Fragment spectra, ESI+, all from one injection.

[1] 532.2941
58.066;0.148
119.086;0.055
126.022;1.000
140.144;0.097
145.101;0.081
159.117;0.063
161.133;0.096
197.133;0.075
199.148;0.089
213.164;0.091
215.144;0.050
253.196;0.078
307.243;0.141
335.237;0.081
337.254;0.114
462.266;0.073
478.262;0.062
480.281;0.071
Ion C26H46NO8S+, likely [M+H]+ of C26H45NO8S; structure open. (p = 0.93). Observed at 3.4 min.
Structure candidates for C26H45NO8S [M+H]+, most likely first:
- CC(CC(O)C(=O)NCCS(=O)(=O)O)C1CC(O)C2C3C(O)CC4CC(O)CCC4(C)C3CCC12C: 0.09
- CC(CC(O)C(=O)NCCS(=O)(=O)O)C1CCC2C3C(O)C(O)C4CC(O)CCC4(C)C3CCC12C (in silico): 0.08
- none of these: 0.83
Assigned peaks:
- 58.066: C3H8N+
- 119.086: C9H11+
- 126.022: C2H8NO3S+
- 140.144: C9H18N+
- 145.101: C11H13+
- 159.117: C12H15+
- 161.133: C12H17+
- 197.133: C15H17+
- 199.148: C15H19+
- 213.164: C16H21+
- 215.144: C15H19O+
- 253.196: C19H25+
- 307.243: C23H31+
- 335.237: C24H31O+
- 337.254: C24H33O+
- 478.262: C26H40NO5S+ loss of 3 H2O

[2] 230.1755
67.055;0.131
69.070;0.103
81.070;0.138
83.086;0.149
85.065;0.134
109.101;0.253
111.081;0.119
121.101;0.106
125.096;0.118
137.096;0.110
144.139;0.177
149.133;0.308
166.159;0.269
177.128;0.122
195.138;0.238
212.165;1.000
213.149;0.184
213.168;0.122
Ion C12H24NO3+, likely [M+H]+ of C12H23NO3; structure open. (p = 0.93). Observed at 3.4 min.
Structure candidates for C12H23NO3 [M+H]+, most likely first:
- 12-amino-12-oxododecanoic acid, NC(=O)CCCCCCCCCCC(=O)O (in silico): 0.21
- none of these: 0.79
Assigned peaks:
- 67.055: C5H7+
- 69.070: C5H9+
- 81.070: C6H9+
- 83.086: C6H11+
- 85.065: C5H9O+
- 109.101: C8H13+
- 111.081: C7H11O+
- 121.101: C9H13+
- 125.096: C8H13O+
- 137.096: C9H13O+ loss of C3H11NO2
- 144.139: C8H18NO+ loss of C4H6O2
- 149.133: C11H17+ loss of CH7NO3
- 166.159: C11H20N+ loss of CH2O2 + H2O
- 177.128: C12H17O+ loss of 2 H2O + NH3
- 195.138: C12H19O2+ loss of H2O + NH3
- 212.165: C12H22NO2+ loss of H2O
- 213.149: C12H21O3+ loss of NH3

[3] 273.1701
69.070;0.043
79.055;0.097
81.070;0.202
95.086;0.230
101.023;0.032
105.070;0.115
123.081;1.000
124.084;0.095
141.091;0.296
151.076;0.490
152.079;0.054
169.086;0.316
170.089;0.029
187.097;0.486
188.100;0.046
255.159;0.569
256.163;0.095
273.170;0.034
The ion is C14H25O5+. (p = 0.99). Observed at 3.4 min.
Assigned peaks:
- 69.070: C5H9+
- 79.055: C6H7+
- 81.070: C6H9+
- 95.086: C7H11+
- 105.070: C8H9+
- 123.081: C8H11O+
- 141.091: C8H13O2+
- 169.086: C9H13O3+
- 187.097: C9H15O4+ loss of C5H10O
- 255.159: C14H23O4+ loss of H2O
- 273.170: precursor

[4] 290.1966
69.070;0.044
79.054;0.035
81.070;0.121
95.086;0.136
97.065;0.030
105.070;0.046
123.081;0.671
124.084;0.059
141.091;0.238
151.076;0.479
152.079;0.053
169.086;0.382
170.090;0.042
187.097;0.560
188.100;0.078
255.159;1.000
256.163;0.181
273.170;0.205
Ion C14H28NO5+, likely [M+NH4]+ of C14H24O5; structure open. (p = 0.97). Observed at 3.4 min.
Assigned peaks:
- 69.070: C5H9+
- 81.070: C6H9+
- 95.086: C7H11+
- 105.070: C8H9+
- 123.081: C8H11O+
- 141.091: C8H13O2+
- 151.076: C9H11O2+
- 187.097: C9H15O4+
- 255.159: C14H23O4+ loss of H2O + NH3
- 273.170: C14H25O5+ loss of NH3

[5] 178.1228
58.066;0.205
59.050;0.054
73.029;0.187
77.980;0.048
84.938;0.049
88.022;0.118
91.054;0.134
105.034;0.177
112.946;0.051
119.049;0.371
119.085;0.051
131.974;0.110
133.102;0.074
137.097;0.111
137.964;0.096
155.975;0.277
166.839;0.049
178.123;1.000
The ion is C11H16NO+. (p = 1.00). Observed at 3.4 min.
Structure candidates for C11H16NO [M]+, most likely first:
- trimethyl(phenacyl)azanium, C[N+](C)(C)CC(=O)c1ccccc1: 0.30
- none of these: 0.70
Assigned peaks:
- 58.066: C3H8N+
- 59.050: C3H7O+
- 91.054: C7H7+ loss of C4H9NO
- 105.034: C7H5O+ loss of C4H11N
- 119.049: C8H7O+ loss of C3H9N
- 119.085: C9H11+ loss of C2H5NO
- 133.102: C10H13+ loss of CH3NO
- 137.097: C9H13O+ loss of C2H3N
- 178.123: precursor

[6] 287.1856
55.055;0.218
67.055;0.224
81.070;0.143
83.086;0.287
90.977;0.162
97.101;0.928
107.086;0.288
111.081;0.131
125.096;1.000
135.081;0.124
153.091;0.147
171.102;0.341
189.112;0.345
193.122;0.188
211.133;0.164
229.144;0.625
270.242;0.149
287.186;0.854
Best ion formula, uncertain: C15H27O5+. (p = 0.76). Observed at 3.4 min.
Assigned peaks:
- 55.055: C4H7+
- 67.055: C5H7+
- 81.070: C6H9+
- 83.086: C6H11+
- 97.101: C7H13+
- 107.086: C8H11+
- 111.081: C7H11O+
- 125.096: C8H13O+
- 135.081: C9H11O+
- 153.091: C9H13O2+
- 171.102: C9H15O3+
- 189.112: C9H17O4+ loss of C6H10O
- 193.122: C12H17O2+ loss of C3H10O3
- 211.133: C12H19O3+ loss of C3H8O2
- 229.144: C12H21O4+ loss of C3H6O
- 287.186: precursor

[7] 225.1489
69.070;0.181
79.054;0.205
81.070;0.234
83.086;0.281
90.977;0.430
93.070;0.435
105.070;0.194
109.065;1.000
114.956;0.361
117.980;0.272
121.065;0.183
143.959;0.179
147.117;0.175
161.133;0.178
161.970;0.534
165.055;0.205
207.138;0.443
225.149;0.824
The ion is C13H21O3+. (p = 1.00). Observed at 3.4 min.
Structure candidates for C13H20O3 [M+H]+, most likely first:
- Methyl jasmonate, CCC=CCC1C(=O)CCC1CC(=O)OC: 0.10
- CCC=CCC1C(=O)CCC1CCC(=O)O: 0.07
- none of these: 0.83
Assigned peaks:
- 69.070: C5H9+
- 79.054: C6H7+
- 81.070: C6H9+
- 83.086: C6H11+
- 93.070: C7H9+
- 105.070: C8H9+
- 109.065: C7H9O+
- 121.065: C8H9O+
- 147.117: C11H15+ loss of C2H6O3
- 161.133: C12H17+ loss of CH2O2 + H2O
- 207.138: C13H19O2+ loss of H2O
- 225.149: precursor

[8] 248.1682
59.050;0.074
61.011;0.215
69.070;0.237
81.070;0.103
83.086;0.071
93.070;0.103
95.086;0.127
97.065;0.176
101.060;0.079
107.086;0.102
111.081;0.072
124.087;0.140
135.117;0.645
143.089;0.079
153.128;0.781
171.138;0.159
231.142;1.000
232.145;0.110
The ion is C12H26NO2S+. (p = 0.98). Observed at 3.4 min.
Assigned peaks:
- 59.050: C3H7O+
- 61.011: C2H5S+
- 69.070: C5H9+
- 81.070: C6H9+
- 83.086: C6H11+
- 93.070: C7H9+
- 95.086: C7H11+
- 97.065: C6H9O+
- 101.060: C5H9O2+
- 107.086: C8H11+
- 111.081: C7H11O+
- 135.117: C10H15+
- 143.089: C8H15S+
- 153.128: C10H17O+ loss of C2H9NOS
- 171.138: C10H19O2+ loss of C2H7NS
- 231.142: C12H23O2S+ loss of NH3

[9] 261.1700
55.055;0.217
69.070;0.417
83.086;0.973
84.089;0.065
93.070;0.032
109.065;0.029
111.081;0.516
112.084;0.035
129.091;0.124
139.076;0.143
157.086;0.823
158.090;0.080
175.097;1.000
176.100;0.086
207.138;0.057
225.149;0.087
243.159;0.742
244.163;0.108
Ion C13H25O5+, likely [M+H]+ of C13H24O5; structure open. (p = 1.00). Observed at 3.5 min.
Structure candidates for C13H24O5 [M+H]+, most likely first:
- CC(C)(CO)COC(=O)CCCCCCC(=O)O (in silico): 0.12
- 8-(5-hydroxypentoxy)-8-oxooctanoic acid, O=C(O)CCCCCCC(=O)OCCCCCO: 0.06
- none of these: 0.82
Assigned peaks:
- 55.055: C4H7+
- 69.070: C5H9+
- 83.086: C6H11+
- 111.081: C7H11O+
- 129.091: C7H13O2+
- 139.076: C8H11O2+
- 157.086: C8H13O3+
- 175.097: C8H15O4+ loss of C5H10O
- 207.138: C13H19O2+ loss of 3 H2O
- 225.149: C13H21O3+ loss of 2 H2O
- 243.159: C13H23O4+ loss of H2O

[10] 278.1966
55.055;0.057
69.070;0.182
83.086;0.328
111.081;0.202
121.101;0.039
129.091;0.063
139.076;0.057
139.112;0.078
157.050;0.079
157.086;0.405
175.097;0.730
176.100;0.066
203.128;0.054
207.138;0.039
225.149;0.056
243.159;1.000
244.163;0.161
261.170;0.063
Ion C13H28NO5+, likely [M+NH4]+ of C13H24O5; structure open. (p = 0.99). Observed at 3.5 min.
Structure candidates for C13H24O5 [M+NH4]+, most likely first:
- CC(C)(CO)COC(=O)CCCCCCC(=O)O (in silico): 0.17
- 8-(5-hydroxypentoxy)-8-oxooctanoic acid, O=C(O)CCCCCCC(=O)OCCCCCO: 0.08
- none of these: 0.75
Assigned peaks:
- 55.055: C4H7+
- 69.070: C5H9+
- 83.086: C6H11+
- 111.081: C7H11O+
- 129.091: C7H13O2+
- 139.076: C8H11O2+
- 139.112: C9H15O+
- 175.097: C8H15O4+
- 203.128: C10H19O4+ loss of C3H9NO
- 225.149: C13H21O3+ loss of 2 H2O + NH3
- 243.159: C13H23O4+ loss of H2O + NH3
- 261.170: C13H25O5+ loss of NH3

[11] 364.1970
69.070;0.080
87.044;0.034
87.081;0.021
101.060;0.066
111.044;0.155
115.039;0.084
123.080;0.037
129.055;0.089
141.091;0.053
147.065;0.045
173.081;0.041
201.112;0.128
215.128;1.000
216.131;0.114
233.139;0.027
Ion C16H30NO8+, likely [M+NH4]+ of C16H26O8; structure open. (p = 0.99). Observed at 3.5 min.
Assigned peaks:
- 69.070: C5H9+
- 101.060: C5H9O2+
- 111.044: C6H7O2+
- 115.039: C5H7O3+
- 129.055: C6H9O3+
- 141.091: C8H13O2+
- 147.065: C6H11O4+
- 173.081: C8H13O4+
- 201.112: C10H17O4+
- 215.128: C11H19O4+

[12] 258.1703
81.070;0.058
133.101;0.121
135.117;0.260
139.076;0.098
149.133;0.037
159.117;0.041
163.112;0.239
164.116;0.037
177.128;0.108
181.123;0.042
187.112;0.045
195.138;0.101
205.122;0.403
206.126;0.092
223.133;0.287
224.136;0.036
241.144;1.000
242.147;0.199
Ion C13H24NO4+, likely [M+NH4]+ of C13H20O4; structure open. (p = 0.99). Observed at 3.5 min.
Assigned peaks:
- 81.070: C6H9+
- 133.101: C10H13+
- 135.117: C10H15+
- 139.076: C8H11O2+
- 159.117: C12H15+ loss of CH9NO4
- 163.112: C11H15O+ loss of C2H9NO3
- 177.128: C12H17O+ loss of CH7NO3
- 181.123: C11H17O2+ loss of C2H7NO2
- 187.112: C13H15O+ loss of H9NO3
- 195.138: C12H19O2+ loss of CH5NO2
- 205.122: C13H17O2+ loss of 2 H2O + NH3
- 223.133: C13H19O3+ loss of H2O + NH3
- 241.144: C13H21O4+ loss of NH3

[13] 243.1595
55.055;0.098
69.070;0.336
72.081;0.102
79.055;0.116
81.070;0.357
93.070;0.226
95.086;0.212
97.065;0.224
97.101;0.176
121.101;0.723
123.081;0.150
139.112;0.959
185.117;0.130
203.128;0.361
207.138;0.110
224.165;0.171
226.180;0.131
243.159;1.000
Ion C13H23O4+, likely [M+H]+ of C13H22O4; structure open. (p = 0.92). Observed at 3.5 min.
Structure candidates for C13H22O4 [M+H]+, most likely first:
- 1,5-dioxacyclopentadecane-6,15-dione, O=C1CCCCCCCCC(=O)OCCCO1: 0.24
- 2-methyl-1,4-dioxacyclotetradecane-5,14-dione, CC1COC(=O)CCCCCCCCC(=O)O1: 0.17
- none of these: 0.59
Assigned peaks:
- 55.055: C4H7+
- 69.070: C5H9+
- 79.055: C6H7+
- 81.070: C6H9+
- 93.070: C7H9+
- 95.086: C7H11+
- 97.065: C6H9O+
- 97.101: C7H13+
- 121.101: C9H13+
- 123.081: C8H11O+
- 139.112: C9H15O+
- 185.117: C10H17O3+ loss of C3H6O
- 203.128: C10H19O4+ loss of C3H4
- 207.138: C13H19O2+ loss of 2 H2O
- 243.159: precursor

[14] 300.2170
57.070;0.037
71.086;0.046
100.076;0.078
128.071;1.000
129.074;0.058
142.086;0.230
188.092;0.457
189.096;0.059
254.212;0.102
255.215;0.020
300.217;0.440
Ion C16H30NO4+, likely [M+H]+ of C16H29NO4; structure open. (p = 0.99). Observed at 3.6 min.
Structure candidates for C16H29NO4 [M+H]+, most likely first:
- 4-(2-ethylhexoxy)-4-oxo-2-pyrrolidin-1-ylbutanoic acid, CCCCC(CC)COC(=O)CC(C(=O)O)N1CCCC1: 0.22
- CCCCC(CC)COC(=O)CCN1CCCC1C(=O)O (in silico): 0.08
- none of these: 0.70
Assigned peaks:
- 71.086: C5H11+
- 100.076: C5H10NO+
- 128.071: C6H10NO2+
- 142.086: C7H12NO2+
- 188.092: C8H14NO4+
- 254.212: C15H28NO2+ loss of CH2O2
- 300.217: precursor

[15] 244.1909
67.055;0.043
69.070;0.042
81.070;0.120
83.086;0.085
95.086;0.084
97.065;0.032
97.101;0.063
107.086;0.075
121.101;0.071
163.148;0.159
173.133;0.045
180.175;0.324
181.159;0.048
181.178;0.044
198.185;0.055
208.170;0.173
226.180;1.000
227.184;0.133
Ion C13H26NO3+, likely [M+H]+ of C13H25NO3; structure open. (p = 0.98). Observed at 3.7 min.
Structure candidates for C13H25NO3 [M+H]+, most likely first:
- 13-amino-13-oxotridecanoic acid, NC(=O)CCCCCCCCCCCC(=O)O (in silico): 0.21
- none of these: 0.79
Assigned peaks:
- 67.055: C5H7+
- 69.070: C5H9+
- 81.070: C6H9+
- 83.086: C6H11+
- 95.086: C7H11+
- 97.101: C7H13+
- 107.086: C8H11+
- 121.101: C9H13+
- 163.148: C12H19+ loss of CH7NO3
- 173.133: C13H17+ loss of H9NO3
- 180.175: C12H22N+ loss of CH2O2 + H2O
- 181.159: C12H21O+ loss of CH5NO2
- 198.185: C12H24NO+ loss of CH2O2
- 208.170: C13H22NO+ loss of 2 H2O
- 226.180: C13H24NO2+ loss of H2O

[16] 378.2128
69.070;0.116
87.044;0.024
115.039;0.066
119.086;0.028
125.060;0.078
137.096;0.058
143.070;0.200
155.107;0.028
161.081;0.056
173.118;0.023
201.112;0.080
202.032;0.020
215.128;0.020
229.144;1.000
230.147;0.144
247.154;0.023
Ion C17H32NO8+, likely [M+NH4]+ of C17H28O8; structure open. (p = 0.92). Observed at 3.7 min.
Structure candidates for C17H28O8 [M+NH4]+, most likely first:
- CC(C)(COC(=O)CCCCCC(=O)O)COC(=O)CCCC(=O)O (in silico): 0.15
- none of these: 0.85
Assigned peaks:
- 69.070: C5H9+
- 115.039: C5H7O3+
- 125.060: C7H9O2+
- 137.096: C9H13O+
- 143.070: C7H11O3+
- 161.081: C7H13O4+
- 201.112: C10H17O4+
- 229.144: C12H21O4+

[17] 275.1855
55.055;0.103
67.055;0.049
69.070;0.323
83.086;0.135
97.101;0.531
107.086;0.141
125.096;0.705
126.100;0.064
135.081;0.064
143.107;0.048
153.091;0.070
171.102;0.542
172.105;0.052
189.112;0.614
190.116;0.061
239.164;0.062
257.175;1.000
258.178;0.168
Ion C14H27O5+, likely [M+H]+ of C14H26O5; structure open. (p = 0.99). Observed at 3.7 min.
Structure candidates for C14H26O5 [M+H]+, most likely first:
- neopentyl glycol azelate, CC(C)(CO)COC(=O)CCCCCCCC(=O)O: 0.30
- 9-(5-hydroxypentoxy)-9-oxononanoic acid, O=C(O)CCCCCCCC(=O)OCCCCCO: 0.09
- none of these: 0.61
Assigned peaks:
- 55.055: C4H7+
- 67.055: C5H7+
- 69.070: C5H9+
- 83.086: C6H11+
- 97.101: C7H13+
- 107.086: C8H11+
- 125.096: C8H13O+
- 135.081: C9H11O+
- 143.107: C8H15O2+
- 171.102: C9H15O3+
- 189.112: C9H17O4+ loss of C5H10O
- 239.164: C14H23O3+ loss of 2 H2O
- 257.175: C14H25O4+ loss of H2O

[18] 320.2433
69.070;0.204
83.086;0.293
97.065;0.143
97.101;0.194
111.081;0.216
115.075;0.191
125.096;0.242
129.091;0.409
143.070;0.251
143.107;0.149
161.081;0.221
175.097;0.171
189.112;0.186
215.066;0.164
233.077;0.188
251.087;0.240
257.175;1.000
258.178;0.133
Ion C16H34NO5+, likely [M+NH4]+ of C16H30O5; structure open. (p = 0.91). Observed at 3.7 min.
Structure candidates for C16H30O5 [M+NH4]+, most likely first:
- Gemcabene, CC(C)(CCCCOCCCCC(C)(C)C(=O)O)C(=O)O: 0.14
- O=C(O)CCCCCCCC(=O)OCCCCCCCO (in silico): 0.07
- none of these: 0.79
Assigned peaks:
- 69.070: C5H9+
- 83.086: C6H11+
- 97.065: C6H9O+
- 97.101: C7H13+
- 111.081: C7H11O+
- 115.075: C6H11O2+
- 125.096: C8H13O+
- 129.091: C7H13O2+
- 143.070: C7H11O3+
- 143.107: C8H15O2+
- 161.081: C7H13O4+
- 175.097: C8H15O4+
- 189.112: C9H17O4+
- 257.175: C14H25O4+ loss of C2H9NO

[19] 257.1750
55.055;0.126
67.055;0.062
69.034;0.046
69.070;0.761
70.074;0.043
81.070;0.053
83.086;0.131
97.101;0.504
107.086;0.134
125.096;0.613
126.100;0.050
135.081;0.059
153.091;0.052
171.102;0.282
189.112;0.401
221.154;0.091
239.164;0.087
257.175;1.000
The ion is C14H25O4+. (p = 1.00). Observed at 3.7 min.
Assigned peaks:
- 55.055: C4H7+
- 67.055: C5H7+
- 69.034: C4H5O+
- 69.070: C5H9+
- 81.070: C6H9+
- 83.086: C6H11+
- 97.101: C7H13+
- 107.086: C8H11+
- 125.096: C8H13O+
- 135.081: C9H11O+
- 153.091: C9H13O2+
- 171.102: C9H15O3+ loss of C5H10O
- 189.112: C9H17O4+ loss of C5H8
- 221.154: C14H21O2+ loss of 2 H2O
- 239.164: C14H23O3+ loss of H2O
- 257.175: precursor

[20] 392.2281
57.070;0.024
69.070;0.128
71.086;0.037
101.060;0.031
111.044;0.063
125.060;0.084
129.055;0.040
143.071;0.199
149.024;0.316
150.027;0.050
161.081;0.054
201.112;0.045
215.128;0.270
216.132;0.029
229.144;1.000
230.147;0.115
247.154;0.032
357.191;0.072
Ion C18H34NO8+, likely [M+NH4]+ of C18H30O8; structure open. (p = 0.98). Observed at 3.8 min.
Structure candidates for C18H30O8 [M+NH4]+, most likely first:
- CC(C)(COC(=O)CCCCCC(=O)O)COC(=O)CCCCC(=O)O (in silico): 0.17
- CC(CCOC(=O)CCCCC(=O)O)CCOC(=O)CCCCC(=O)O: 0.03
- none of these: 0.80
Assigned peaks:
- 69.070: C5H9+
- 111.044: C6H7O2+
- 125.060: C7H9O2+
- 143.071: C7H11O3+
- 149.024: C8H5O3+
- 161.081: C7H13O4+
- 201.112: C10H17O4+
- 215.128: C11H19O4+
- 229.144: C12H21O4+
- 357.191: C18H29O7+ loss of H2O + NH3

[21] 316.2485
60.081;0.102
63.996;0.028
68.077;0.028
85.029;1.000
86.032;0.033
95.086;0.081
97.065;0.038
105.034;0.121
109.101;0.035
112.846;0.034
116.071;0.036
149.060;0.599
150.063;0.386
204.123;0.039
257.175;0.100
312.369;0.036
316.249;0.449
Lipid: CAR 10:0 (C17H33NO4, [M+H]+). Observed at 3.9 min.
Assigned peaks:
- 60.081: C3H10N+
- 85.029: C4H5O2+
- 95.086: C7H11+
- 105.034: C7H5O+
- 149.060: C9H9O2+
- 257.175: C14H25O4+ loss of C3H9N
- 316.249: precursor

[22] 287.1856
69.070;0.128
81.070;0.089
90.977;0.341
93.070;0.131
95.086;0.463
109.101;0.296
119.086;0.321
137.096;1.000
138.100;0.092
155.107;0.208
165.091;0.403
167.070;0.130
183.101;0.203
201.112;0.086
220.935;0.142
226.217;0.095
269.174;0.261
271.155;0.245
Ion C15H27O5+, likely [M+H]+ of C15H26O5; structure open. (p = 0.73). Observed at 3.9 min.
Assigned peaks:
- 69.070: C5H9+
- 81.070: C6H9+
- 93.070: C7H9+
- 95.086: C7H11+
- 109.101: C8H13+
- 119.086: C9H11+
- 137.096: C9H13O+
- 155.107: C9H15O2+
- 183.101: C10H15O3+
- 201.112: C10H17O4+ loss of C5H10O
- 269.174: C15H25O4+ loss of H2O
- 271.155: C14H23O5+ loss of CH4

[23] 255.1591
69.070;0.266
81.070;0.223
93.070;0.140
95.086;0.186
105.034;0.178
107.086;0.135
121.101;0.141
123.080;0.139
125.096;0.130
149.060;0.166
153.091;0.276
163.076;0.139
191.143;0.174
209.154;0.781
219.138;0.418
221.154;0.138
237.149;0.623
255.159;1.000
Ion C14H23O4+, likely [M+H]+ of C14H22O4; structure open. (p = 0.95). Observed at 3.9 min.
Structure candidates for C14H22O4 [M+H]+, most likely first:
- 4-methyl-2-octyl-5-oxo-2H-furan-3-carboxylic acid, CCCCCCCCC1OC(=O)C(C)=C1C(=O)O: 0.19
- none of these: 0.81
Assigned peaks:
- 69.070: C5H9+
- 81.070: C6H9+
- 93.070: C7H9+
- 95.086: C7H11+
- 105.034: C7H5O+
- 107.086: C8H11+
- 121.101: C9H13+
- 123.080: C8H11O+
- 125.096: C8H13O+
- 153.091: C9H13O2+
- 191.143: C13H19O+ loss of CH2O2 + H2O
- 209.154: C13H21O2+ loss of CH2O2
- 219.138: C14H19O2+ loss of 2 H2O
- 237.149: C14H21O3+ loss of H2O
- 255.159: precursor

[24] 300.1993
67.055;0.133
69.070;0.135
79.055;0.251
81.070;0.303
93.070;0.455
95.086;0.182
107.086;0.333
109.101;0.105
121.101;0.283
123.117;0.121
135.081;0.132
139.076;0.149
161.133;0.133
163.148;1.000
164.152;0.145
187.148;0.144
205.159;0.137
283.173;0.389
The ion is C16H30NO2S+. (p = 0.93). Observed at 4.0 min.
Assigned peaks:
- 67.055: C5H7+
- 69.070: C5H9+
- 79.055: C6H7+
- 81.070: C6H9+
- 93.070: C7H9+
- 95.086: C7H11+
- 107.086: C8H11+
- 109.101: C8H13+
- 121.101: C9H13+
- 123.117: C9H15+
- 135.081: C9H11O+
- 139.076: C8H11O2+
- 161.133: C12H17+
- 163.148: C12H19+
- 187.148: C14H19+
- 205.159: C14H21O+ loss of C2H9NOS
- 283.173: C16H27O2S+ loss of NH3

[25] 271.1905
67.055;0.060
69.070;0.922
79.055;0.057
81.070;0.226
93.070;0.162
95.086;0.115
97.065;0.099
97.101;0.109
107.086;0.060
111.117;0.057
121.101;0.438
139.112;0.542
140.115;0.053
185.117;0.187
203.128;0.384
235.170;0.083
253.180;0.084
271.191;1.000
The ion is C15H27O4+. (p = 1.00). Observed at 4.0 min.
Assigned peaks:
- 67.055: C5H7+
- 69.070: C5H9+
- 79.055: C6H7+
- 81.070: C6H9+
- 93.070: C7H9+
- 95.086: C7H11+
- 97.065: C6H9O+
- 97.101: C7H13+
- 107.086: C8H11+
- 111.117: C8H15+
- 121.101: C9H13+
- 139.112: C9H15O+
- 185.117: C10H17O3+ loss of C5H10O
- 203.128: C10H19O4+ loss of C5H8
- 235.170: C15H23O2+ loss of 2 H2O
- 253.180: C15H25O3+ loss of H2O
- 271.191: precursor

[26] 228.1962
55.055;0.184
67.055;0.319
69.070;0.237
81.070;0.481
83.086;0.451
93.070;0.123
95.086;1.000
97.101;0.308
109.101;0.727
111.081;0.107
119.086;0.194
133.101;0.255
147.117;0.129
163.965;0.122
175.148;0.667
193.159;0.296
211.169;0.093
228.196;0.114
The ion is C13H26NO2+. Likely class: Fatty Acyls. (p = 1.00). Observed at 4.0 min.
Assigned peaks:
- 55.055: C4H7+
- 67.055: C5H7+
- 69.070: C5H9+
- 81.070: C6H9+
- 83.086: C6H11+
- 93.070: C7H9+
- 95.086: C7H11+
- 97.101: C7H13+
- 109.101: C8H13+
- 111.081: C7H11O+
- 119.086: C9H11+
- 133.101: C10H13+ loss of C3H13NO2
- 147.117: C11H15+ loss of C2H11NO2
- 175.148: C13H19+ loss of 2 H2O + NH3
- 193.159: C13H21O+ loss of H2O + NH3
- 211.169: C13H23O2+ loss of NH3
- 228.196: precursor

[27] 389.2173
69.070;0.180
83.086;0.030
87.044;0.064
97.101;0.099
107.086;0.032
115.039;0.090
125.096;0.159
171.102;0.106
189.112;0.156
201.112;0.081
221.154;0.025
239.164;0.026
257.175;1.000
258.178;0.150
Ion C19H33O8+, likely [M+H]+ of C19H32O8; structure open. Likely class: Fatty Acyls. (p = 0.96). Observed at 4.1 min.
Structure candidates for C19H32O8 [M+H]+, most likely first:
- CC(C)(COC(=O)CCCCCCCC(=O)O)COC(=O)CCCC(=O)O (in silico): 0.17
- none of these: 0.83
Assigned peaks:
- 69.070: C5H9+
- 87.044: C4H7O2+
- 97.101: C7H13+
- 115.039: C5H7O3+
- 125.096: C8H13O+
- 171.102: C9H15O3+
- 189.112: C9H17O4+
- 201.112: C10H17O4+
- 257.175: C14H25O4+

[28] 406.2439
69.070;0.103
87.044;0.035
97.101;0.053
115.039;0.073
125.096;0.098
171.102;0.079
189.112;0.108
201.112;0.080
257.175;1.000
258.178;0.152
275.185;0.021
Ion C19H36NO8+, likely [M+NH4]+ of C19H32O8; structure open. (p = 0.97). Observed at 4.1 min.
Structure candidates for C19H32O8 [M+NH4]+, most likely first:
- CC(C)(COC(=O)CCCCCCCC(=O)O)COC(=O)CCCC(=O)O (in silico): 0.18
- none of these: 0.82
Assigned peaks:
- 69.070: C5H9+
- 97.101: C7H13+
- 115.039: C5H7O3+
- 125.096: C8H13O+
- 171.102: C9H15O3+
- 189.112: C9H17O4+
- 201.112: C10H17O4+
- 257.175: C14H25O4+

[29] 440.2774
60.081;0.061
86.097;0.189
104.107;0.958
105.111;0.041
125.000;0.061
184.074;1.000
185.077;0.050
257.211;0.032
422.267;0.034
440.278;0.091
LPC 12:0, C20H42NO7P, [M+H]+; lysophosphatidylcholine by its class-specific fragments. Observed at 4.1 min.
Assigned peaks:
- 60.081: C3H10N+
- 86.097: C5H12N+
- 104.107: C5H14NO+
- 125.000: C2H6O4P+
- 184.074: C5H15NO4P+
- 440.278: precursor

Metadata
Organism or sample type: Mus musculus
Mass spectrometer: Q Exactive
Preparation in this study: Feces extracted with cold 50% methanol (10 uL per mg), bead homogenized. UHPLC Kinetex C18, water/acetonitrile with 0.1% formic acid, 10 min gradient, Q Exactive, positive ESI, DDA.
Material: serum
Method: C18 positive mode DDA Q Exactive
Dataset: Maternal Infant Mouse Antibiotics
MassIVE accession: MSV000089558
